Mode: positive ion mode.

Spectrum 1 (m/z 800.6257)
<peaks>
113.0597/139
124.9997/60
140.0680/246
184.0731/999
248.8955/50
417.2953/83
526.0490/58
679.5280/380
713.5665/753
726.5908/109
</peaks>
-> No annotation. Retention time: 591 s.

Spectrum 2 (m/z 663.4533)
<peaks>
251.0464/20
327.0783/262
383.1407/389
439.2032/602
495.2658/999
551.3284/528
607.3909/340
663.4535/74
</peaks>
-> Tris(2,4-di-tert-butylphenyl)phosphate, C42H63O4P, [M+H]+, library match (level 2). SMILES CC(C)(C)c1ccc(OP(=O)(Oc2ccc(C(C)(C)C)cc2C(C)(C)C)Oc2ccc(C(C)(C)C)cc2C(C)(C)C)c(C(C)(C)C)c1. Retention time: 712 s.
Peaks:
663.4535 precursor
607.3909 C38H56O4P+
551.3284 C34H48O4P+
495.2658 C30H40O4P+
439.2032 C26H32O4P+
383.1407 C22H24O4P+

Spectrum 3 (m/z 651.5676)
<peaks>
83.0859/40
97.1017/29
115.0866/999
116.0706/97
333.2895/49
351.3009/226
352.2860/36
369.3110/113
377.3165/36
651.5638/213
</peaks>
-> C39H75N2O5+; most likely C39H74N2O5 as [M+H]+. No structure assigned. Retention time: 664 s.
Candidates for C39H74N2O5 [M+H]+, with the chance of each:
CCCCCCCCC=CCCCCCCCC(=O)OC(CCCCCCCCCCCCC)CC(=O)NC(CCCN)C(=O)O (in silico): 9%
CCCCCCCCC=CCCCCCCCC(=O)OC(CCCCCCCC)CCCCCCC(=O)NC(CCCN)C(=O)O: 7%
other: 84%
Peaks:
651.5638 precursor
369.3110 C21H41N2O3+
351.3009 C21H39N2O2+
333.2895 C21H37N2O+
116.0706 C5H10NO2+
115.0866 C5H11N2O+

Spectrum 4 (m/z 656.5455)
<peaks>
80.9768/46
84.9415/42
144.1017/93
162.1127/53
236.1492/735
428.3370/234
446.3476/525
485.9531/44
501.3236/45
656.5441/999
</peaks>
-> Fragments are those of a DGTS or DGTA betaine lipid. Mass fits DGTS 28:0, C38H73NO7, as [M+H]+. Only the total of carbons and double bonds is known. Retention time: 674 s.
Peaks:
656.5441 precursor
446.3476 C24H48NO6+
428.3370 C24H46NO5+
236.1492 C10H22NO5+
162.1127 C7H16NO3+
144.1017 C7H14NO2+

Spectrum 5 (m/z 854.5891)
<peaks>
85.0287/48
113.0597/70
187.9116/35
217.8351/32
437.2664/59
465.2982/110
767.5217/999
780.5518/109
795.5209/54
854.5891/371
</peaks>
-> Tentative composition C52H81NNaO7+. Retention time: 609 s.
Peaks:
854.5891 precursor
795.5209 C49H72NaO7+
113.0597 C6H9O2+
85.0287 C4H5O2+

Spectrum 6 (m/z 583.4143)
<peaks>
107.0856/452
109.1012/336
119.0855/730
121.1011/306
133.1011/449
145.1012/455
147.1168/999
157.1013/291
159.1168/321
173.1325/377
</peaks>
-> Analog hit: Astaxanthin | CC(C=CC=C(C)C=CC1C(C)C(=O)C(=O)CC1(C)C)=CC=CC=C(C)C=CC=C(C)C=CC1C(C)C(=O)C(=O)CC1(C)C | [M+H]+ | delta -13.9793 | +H2 -O. Likely C40H54O3, observed as [M+H]+. Most simply a carbonyl reduced to CH2, position undetermined. The link is tentative. Retention time: 515 s.
Peaks:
173.1325 C13H17+
159.1168 C12H15+
157.1013 C12H13+
147.1168 C11H15+
145.1012 C11H13+
133.1011 C10H13+
121.1011 C9H13+
119.0855 C9H11+
109.1012 C8H13+
107.0856 C8H11+

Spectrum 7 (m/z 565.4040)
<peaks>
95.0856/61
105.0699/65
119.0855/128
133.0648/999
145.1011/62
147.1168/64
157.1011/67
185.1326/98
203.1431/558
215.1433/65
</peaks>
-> Level 2: Canthaxanthin (Euglenanone) | C40H52O2 | [M+H]+ | CC(C=CC=C(C)C=CC1=C(C)C(=O)CCC1(C)C)=CC=CC=C(C)C=CC=C(C)C=CC1=C(C)C(=O)CCC1(C)C. Retention time: 599 s.
Peaks:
215.1433 C15H19O+
203.1431 C14H19O+
185.1326 C14H17+
157.1011 C12H13+
147.1168 C11H15+
145.1011 C11H13+
133.0648 C9H9O+
119.0855 C9H11+
105.0699 C8H9+
95.0856 C7H11+

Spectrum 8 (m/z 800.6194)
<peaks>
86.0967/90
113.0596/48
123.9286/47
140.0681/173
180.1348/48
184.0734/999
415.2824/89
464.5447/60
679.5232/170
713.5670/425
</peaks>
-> Level 4: C45H87NO8P+. Retention time: 584 s.
Peaks:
679.5232 C37H76O8P+
184.0734 C5H15NO4P+
113.0596 C6H9O2+
86.0967 C5H12N+

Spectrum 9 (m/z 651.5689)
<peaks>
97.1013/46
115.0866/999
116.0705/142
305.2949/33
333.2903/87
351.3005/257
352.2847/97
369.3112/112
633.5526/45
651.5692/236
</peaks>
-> C39H75N2O5+; most likely C39H74N2O5 as [M+H]+. No structure assigned. Retention time: 648 s.
Candidates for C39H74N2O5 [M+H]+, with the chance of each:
CCCCCCCCC=CCCCCCCCC(=O)OC(CCCCCCCCCCCCC)CC(=O)NC(CCCN)C(=O)O (in silico): 9%
CCCCCCCCC=CCCCCCCCC(=O)OC(CCCCCCCC)CCCCCCC(=O)NC(CCCN)C(=O)O: 7%
other: 84%
Peaks:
651.5692 precursor
369.3112 C21H41N2O3+
352.2847 C21H38NO3+
351.3005 C21H39N2O2+
333.2903 C21H37N2O+
116.0705 C5H10NO2+
115.0866 C5H11N2O+
97.1013 C7H13+

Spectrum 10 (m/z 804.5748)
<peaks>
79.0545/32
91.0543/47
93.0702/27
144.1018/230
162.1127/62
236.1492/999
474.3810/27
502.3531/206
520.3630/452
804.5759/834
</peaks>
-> Level 3: DGTS 40:10 | C50H77NO7 | [M+H]+. Retention time: 566 s.
Peaks:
804.5759 precursor
520.3630 C30H50NO6+
502.3531 C30H48NO5+
236.1492 C10H22NO5+
162.1127 C7H16NO3+
144.1018 C7H14NO2+
91.0543 C7H7+

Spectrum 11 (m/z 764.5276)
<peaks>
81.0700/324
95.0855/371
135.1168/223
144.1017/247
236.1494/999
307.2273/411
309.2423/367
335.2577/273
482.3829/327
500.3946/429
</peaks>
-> Level 4: C43H74NO10+. Retention time: 553 s.
Peaks:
500.3946 C28H54NO6+
482.3829 C28H52NO5+
335.2577 C21H35O3+
309.2423 C19H33O3+
307.2273 C19H31O3+
236.1494 C10H22NO5+
144.1017 C7H14NO2+
135.1168 C10H15+
95.0855 C7H11+
81.0700 C6H9+

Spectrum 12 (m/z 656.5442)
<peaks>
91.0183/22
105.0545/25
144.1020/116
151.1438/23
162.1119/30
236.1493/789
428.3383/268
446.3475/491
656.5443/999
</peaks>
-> [M+H]+ of DGTS 28:0, C38H73NO7 (rule-based lipid annotation). Retention time: 666 s.
Peaks:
656.5443 precursor
446.3475 C24H48NO6+
428.3383 C24H46NO5+
236.1493 C10H22NO5+
144.1020 C7H14NO2+

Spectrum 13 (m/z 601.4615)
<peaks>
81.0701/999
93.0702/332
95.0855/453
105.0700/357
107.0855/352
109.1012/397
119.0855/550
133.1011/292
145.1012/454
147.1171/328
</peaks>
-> Best formula C41H60O3 as [M+H]+; not identified further. Retention time: 608 s.
Peaks:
147.1171 C11H15+
145.1012 C11H13+
133.1011 C10H13+
119.0855 C9H11+
109.1012 C8H13+
107.0855 C8H11+
105.0700 C8H9+
95.0855 C7H11+
93.0702 C7H9+
81.0701 C6H9+

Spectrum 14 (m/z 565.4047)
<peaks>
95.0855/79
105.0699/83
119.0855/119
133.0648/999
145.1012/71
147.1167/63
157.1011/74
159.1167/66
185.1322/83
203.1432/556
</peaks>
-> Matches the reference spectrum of Canthaxanthin (Euglenanone). Formula C40H52O2, ion [M+H]+, structure CC(C=CC=C(C)C=CC1=C(C)C(=O)CCC1(C)C)=CC=CC=C(C)C=CC=C(C)C=CC1=C(C)C(=O)CCC1(C)C. A positional isomer or stereoisomer could give the same spectrum. Retention time: 604 s.
Peaks:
203.1432 C14H19O+
185.1322 C14H17+
159.1167 C12H15+
157.1011 C12H13+
147.1167 C11H15+
145.1012 C11H13+
133.0648 C9H9O+
119.0855 C9H11+
105.0699 C8H9+
95.0855 C7H11+

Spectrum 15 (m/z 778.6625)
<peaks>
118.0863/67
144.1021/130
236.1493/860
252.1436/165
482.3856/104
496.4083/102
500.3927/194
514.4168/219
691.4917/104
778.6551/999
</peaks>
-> No annotation. Retention time: 601 s.

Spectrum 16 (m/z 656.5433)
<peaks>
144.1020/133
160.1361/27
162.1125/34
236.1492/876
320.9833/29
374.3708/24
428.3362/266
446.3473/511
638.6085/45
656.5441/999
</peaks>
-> Level 3: DGTS 28:0 | C38H73NO7 | [M+H]+. Retention time: 661 s.
Peaks:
656.5441 precursor
446.3473 C24H48NO6+
428.3362 C24H46NO5+
236.1492 C10H22NO5+
144.1020 C7H14NO2+

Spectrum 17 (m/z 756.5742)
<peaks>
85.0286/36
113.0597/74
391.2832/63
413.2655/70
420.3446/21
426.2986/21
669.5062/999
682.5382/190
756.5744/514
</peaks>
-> Tentative: DGTS 36:6 (C46H77NO7, [M+H]+). Retention time: 734 s.
Peaks:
756.5744 precursor
669.5062 C42H69O6+
391.2832 C24H39O4+
113.0597 C6H9O2+

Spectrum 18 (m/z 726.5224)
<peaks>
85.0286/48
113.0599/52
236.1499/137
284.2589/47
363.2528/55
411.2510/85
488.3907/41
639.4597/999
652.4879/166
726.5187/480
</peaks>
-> No confident match or formula. Retention time: 578 s.

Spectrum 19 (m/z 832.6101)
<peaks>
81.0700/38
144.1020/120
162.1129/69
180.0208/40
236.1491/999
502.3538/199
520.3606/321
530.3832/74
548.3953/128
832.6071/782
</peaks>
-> Fragments are those of a DGTS or DGTA betaine lipid. Mass fits DGTS 42:10, C52H81NO7, as [M+H]+. Retention time: 619 s.
Peaks:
832.6071 precursor
548.3953 C32H54NO6+
530.3832 C32H52NO5+
520.3606 C30H50NO6+
502.3538 C30H48NO5+
236.1491 C10H22NO5+
162.1129 C7H16NO3+
144.1020 C7H14NO2+

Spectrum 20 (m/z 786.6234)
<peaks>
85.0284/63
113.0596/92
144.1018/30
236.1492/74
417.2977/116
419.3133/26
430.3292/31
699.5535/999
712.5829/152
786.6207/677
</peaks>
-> Lipid: DGTS 38:5 (C48H83NO7, [M+H]+). Retention time: 742 s.
Peaks:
786.6207 precursor
699.5535 C44H75O6+
417.2977 C26H41O4+
236.1492 C10H22NO5+
113.0596 C6H9O2+
85.0284 C4H5O2+

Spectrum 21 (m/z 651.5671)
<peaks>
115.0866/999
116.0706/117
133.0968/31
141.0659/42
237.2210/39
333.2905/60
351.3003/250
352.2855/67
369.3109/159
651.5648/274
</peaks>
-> C39H75N2O5+; most likely C39H74N2O5 as [M+H]+. No structure assigned. Retention time: 653 s.
Candidates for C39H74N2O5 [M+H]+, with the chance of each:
CCCCCCCCC=CCCCCCCCC(=O)OC(CCCCCCCCCCCCC)CC(=O)NC(CCCN)C(=O)O (in silico): 9%
CCCCCCCCC=CCCCCCCCC(=O)OC(CCCCCCCC)CCCCCCC(=O)NC(CCCN)C(=O)O: 7%
other: 84%
Peaks:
651.5648 precursor
369.3109 C21H41N2O3+
352.2855 C21H38NO3+
351.3003 C21H39N2O2+
333.2905 C21H37N2O+
141.0659 C6H9N2O2+
116.0706 C5H10NO2+
115.0866 C5H11N2O+

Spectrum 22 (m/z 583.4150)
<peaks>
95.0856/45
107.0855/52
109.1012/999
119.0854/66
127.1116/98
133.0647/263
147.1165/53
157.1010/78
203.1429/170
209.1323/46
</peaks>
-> Composition C40H55O3+; not identified further. Retention time: 540 s.
Peaks:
209.1323 C16H17+
203.1429 C14H19O+
157.1010 C12H13+
147.1165 C11H15+
133.0647 C9H9O+
127.1116 C8H15O+
119.0854 C9H11+
109.1012 C8H13+
107.0855 C8H11+
95.0856 C7H11+

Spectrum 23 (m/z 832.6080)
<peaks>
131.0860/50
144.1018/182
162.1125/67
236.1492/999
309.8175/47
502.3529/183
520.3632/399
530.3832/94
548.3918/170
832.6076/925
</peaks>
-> Fragments are those of a DGTS or DGTA betaine lipid. Mass fits DGTS 42:10, C52H81NO7, as [M+H]+. Retention time: 618 s.
Peaks:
832.6076 precursor
548.3918 C32H54NO6+
530.3832 C32H52NO5+
520.3632 C30H50NO6+
502.3529 C30H48NO5+
236.1492 C10H22NO5+
162.1125 C7H16NO3+
144.1018 C7H14NO2+
131.0860 C10H11+

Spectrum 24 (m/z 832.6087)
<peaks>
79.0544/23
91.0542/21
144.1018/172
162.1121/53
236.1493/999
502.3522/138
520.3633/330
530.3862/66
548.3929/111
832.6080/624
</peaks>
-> [M+H]+ of DGTS 42:10, C52H81NO7 (rule-based lipid annotation). Sum composition; the individual chains are not resolved. Retention time: 608 s.
Peaks:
832.6080 precursor
548.3929 C32H54NO6+
530.3862 C32H52NO5+
520.3633 C30H50NO6+
502.3522 C30H48NO5+
236.1493 C10H22NO5+
162.1121 C7H16NO3+
144.1018 C7H14NO2+

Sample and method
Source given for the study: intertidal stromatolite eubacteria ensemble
MS platform: Q Exactive
Preparation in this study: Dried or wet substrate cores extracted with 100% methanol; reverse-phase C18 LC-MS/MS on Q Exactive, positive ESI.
Core depth: middle
Extract: methanol (100%)
Setting: Lower of pool
Material: stromatolite substrate core
Method: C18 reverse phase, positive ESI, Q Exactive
Time: day 1
Project: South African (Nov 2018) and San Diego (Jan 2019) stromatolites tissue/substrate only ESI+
